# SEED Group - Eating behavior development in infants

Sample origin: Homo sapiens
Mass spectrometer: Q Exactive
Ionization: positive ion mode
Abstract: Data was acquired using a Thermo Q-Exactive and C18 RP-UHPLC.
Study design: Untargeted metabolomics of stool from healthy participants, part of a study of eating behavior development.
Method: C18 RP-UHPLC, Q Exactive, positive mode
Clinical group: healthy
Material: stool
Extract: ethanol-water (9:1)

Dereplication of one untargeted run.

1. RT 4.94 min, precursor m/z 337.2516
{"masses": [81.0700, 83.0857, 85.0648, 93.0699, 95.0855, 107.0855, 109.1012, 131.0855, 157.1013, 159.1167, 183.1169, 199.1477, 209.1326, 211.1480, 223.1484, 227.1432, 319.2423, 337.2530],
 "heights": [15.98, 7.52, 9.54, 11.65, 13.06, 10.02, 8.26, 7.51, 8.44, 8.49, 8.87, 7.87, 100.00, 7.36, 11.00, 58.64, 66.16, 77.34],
 "ion": ["C6H9+", "C6H11+", "C5H9O+", "C7H9+", "C7H11+", "C8H11+", "C8H13+", "C10H11+", "C12H13+", "C12H15+", "C14H15+", "C15H19+", "C16H17+", "C16H19+", "C17H19+", "C16H19O+", "C24H31+", "precursor"]}
Annotation?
Best ion formula, uncertain: C24H33O+. Estimated probability 0.84.

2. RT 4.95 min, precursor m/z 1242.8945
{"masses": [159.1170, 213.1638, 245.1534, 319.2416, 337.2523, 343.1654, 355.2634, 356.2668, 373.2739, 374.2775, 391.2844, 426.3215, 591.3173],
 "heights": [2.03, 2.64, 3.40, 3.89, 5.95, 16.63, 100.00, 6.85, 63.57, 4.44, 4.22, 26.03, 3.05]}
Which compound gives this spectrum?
No annotation.

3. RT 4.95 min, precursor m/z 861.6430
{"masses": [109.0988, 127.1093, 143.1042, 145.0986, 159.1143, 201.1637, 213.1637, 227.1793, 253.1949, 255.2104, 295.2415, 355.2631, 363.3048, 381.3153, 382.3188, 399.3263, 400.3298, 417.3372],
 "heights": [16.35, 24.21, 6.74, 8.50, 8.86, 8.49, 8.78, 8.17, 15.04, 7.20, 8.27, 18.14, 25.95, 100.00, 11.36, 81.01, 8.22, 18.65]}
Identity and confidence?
Unknown.

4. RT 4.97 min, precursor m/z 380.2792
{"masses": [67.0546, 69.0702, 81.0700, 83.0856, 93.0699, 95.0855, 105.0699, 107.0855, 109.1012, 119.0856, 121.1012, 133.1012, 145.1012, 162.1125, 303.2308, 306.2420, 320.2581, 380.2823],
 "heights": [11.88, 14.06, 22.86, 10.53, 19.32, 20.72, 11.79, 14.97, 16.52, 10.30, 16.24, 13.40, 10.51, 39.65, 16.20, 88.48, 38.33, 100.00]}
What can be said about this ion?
Not annotated.

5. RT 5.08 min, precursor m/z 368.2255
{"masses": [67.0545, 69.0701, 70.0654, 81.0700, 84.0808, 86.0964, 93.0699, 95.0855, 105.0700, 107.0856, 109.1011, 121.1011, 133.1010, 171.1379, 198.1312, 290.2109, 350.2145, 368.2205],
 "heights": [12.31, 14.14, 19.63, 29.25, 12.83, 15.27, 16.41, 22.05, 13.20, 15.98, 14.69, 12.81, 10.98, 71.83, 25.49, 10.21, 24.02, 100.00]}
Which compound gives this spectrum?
No annotation.

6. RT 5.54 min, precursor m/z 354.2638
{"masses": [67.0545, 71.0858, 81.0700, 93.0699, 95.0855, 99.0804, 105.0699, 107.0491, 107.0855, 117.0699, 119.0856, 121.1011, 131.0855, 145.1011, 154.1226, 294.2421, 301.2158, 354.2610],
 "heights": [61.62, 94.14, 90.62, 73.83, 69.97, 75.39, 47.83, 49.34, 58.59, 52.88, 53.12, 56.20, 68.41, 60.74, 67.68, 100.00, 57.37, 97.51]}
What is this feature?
No annotation.
